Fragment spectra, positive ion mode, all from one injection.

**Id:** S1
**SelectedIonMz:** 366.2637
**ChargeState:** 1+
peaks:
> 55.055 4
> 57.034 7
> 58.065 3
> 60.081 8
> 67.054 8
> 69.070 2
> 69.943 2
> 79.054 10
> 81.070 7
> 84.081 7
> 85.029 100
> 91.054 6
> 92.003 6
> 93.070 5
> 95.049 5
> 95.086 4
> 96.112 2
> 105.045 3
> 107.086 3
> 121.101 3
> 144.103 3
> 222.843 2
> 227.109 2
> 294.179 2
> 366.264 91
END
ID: Composition C21H36NO4+; not identified further. Likely class: Fatty Acyls. (p = 0.97). tR 326 s. Energy setting: 53.
Annotated peaks: 55.055: C4H7+ | 57.034: C3H5O+ | 60.081: C3H10N+ | 67.054: C5H7+ | 79.054: C6H7+ | 81.070: C6H9+ | 84.081: C5H10N+ | 85.029: C4H5O2+ | 91.054: C7H7+ | 93.070: C7H9+ | 95.049: C6H7O+ | 95.086: C7H11+ | 366.264: C21H36NO4+ precursor

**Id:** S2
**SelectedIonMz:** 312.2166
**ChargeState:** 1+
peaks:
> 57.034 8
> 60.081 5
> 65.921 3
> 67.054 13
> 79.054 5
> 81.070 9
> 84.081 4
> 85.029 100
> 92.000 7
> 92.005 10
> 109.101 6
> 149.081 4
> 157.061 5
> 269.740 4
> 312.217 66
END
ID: Composition C17H30NO4+; not identified further. Likely class: Fatty Acyls. (p = 1.00). tR 338 s. Energy setting: 53.
Annotated peaks: 57.034: C3H5O+ | 60.081: C3H10N+ | 67.054: C5H7+ | 79.054: C6H7+ | 81.070: C6H9+ | 84.081: C5H10N+ | 85.029: C4H5O2+ | 109.101: C8H13+ | 149.081: C6H13O4+ | 312.217: C17H30NO4+ precursor

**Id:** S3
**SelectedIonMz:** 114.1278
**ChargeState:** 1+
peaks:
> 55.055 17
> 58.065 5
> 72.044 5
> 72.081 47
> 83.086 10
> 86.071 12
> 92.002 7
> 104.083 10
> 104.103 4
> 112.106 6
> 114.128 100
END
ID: Composition C7H16N+; not identified further. (p = 0.99). tR 348 s. Energy setting: 53.
Annotated peaks: 55.055: C4H7+ loss of C3H9N | 58.065: C3H8N+ loss of C4H8 | 72.081: C4H10N+ loss of C3H6 | 83.086: C6H11+ loss of CH5N | 114.128: C7H16N+ precursor

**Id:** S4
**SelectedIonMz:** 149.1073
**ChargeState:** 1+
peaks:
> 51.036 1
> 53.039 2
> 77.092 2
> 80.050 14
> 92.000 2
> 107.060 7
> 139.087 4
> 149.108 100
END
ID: Composition C9H13N2+; not identified further. (p = 0.95). tR 364 s. Energy setting: 53.
Annotated peaks: 53.039: C4H5+ loss of C5H8N2 | 80.050: C5H6N+ loss of C4H7N | 107.060: C6H7N2+ loss of C3H6 | 149.108: C9H13N2+ precursor

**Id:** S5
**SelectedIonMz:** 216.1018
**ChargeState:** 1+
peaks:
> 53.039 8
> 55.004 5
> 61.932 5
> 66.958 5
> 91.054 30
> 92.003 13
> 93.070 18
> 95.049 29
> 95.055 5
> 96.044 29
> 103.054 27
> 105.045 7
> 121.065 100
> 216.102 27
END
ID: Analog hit: FA 8:2;O amide of tyramine | [M+H-H2O]+ | delta -42.0470 | -C3H6. Ion formula C13H14NO2+. Treat the relationship as a lead only. tR 364 s. Energy setting: 53.
Annotated peaks: 53.039: C4H5+ | 91.054: C7H7+ | 93.070: C7H9+ | 95.049: C6H7O+ | 96.044: C5H6NO+ | 103.054: C8H7+ | 121.065: C8H9O+ loss of C5H5NO | 216.102: C13H14NO2+ precursor

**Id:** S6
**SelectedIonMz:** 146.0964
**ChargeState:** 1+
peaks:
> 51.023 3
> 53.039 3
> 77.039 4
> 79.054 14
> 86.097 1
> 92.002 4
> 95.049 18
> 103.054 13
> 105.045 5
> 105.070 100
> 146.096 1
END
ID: Composition C10H12N+; not identified further. (p = 0.99). tR 374 s. Energy setting: 53.
Annotated peaks: 79.054: C6H7+ loss of C4H5N | 103.054: C8H7+ loss of C2H5N | 105.070: C8H9+ loss of C2H3N | 146.096: C10H12N+ precursor

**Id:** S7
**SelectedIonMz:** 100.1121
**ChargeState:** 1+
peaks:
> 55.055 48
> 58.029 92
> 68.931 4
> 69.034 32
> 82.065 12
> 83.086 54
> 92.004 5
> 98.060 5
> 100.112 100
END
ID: Cyclohexylamine, C6H13N, [M+H]+, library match (level 2). SMILES NC1CCCCC1. tR 387 s. Energy setting: 53.
Annotated peaks: 55.055: C4H7+ loss of C2H7N | 83.086: C6H11+ loss of NH3 | 100.112: C6H14N+ precursor

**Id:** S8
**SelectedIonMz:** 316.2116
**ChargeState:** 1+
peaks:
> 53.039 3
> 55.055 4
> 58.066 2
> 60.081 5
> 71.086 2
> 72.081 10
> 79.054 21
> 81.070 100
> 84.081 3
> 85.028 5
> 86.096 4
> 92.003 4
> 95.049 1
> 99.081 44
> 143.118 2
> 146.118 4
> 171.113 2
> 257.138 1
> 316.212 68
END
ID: Composition C16H30NO5+; not identified further. (p = 0.99). tR 390 s. Energy setting: 53.
Annotated peaks: 55.055: C4H7+ | 60.081: C3H10N+ | 72.081: C4H10N+ | 79.054: C6H7+ | 81.070: C6H9+ | 85.028: C4H5O2+ | 86.096: C5H12N+ | 99.081: C6H11O+ | 316.212: C16H30NO5+ precursor

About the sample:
Source: Mus musculus
Mass spectrometer: Thermo Q Exactive Orbitrap
Preparation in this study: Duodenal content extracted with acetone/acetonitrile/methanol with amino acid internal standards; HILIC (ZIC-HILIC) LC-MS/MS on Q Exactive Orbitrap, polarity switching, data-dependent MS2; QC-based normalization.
Run details: material: duodenum intestinal content; chromatography: HILIC; Merck SeQuant ZIC-HILIC (150 x 2.1 mm, 5 µm)
Project: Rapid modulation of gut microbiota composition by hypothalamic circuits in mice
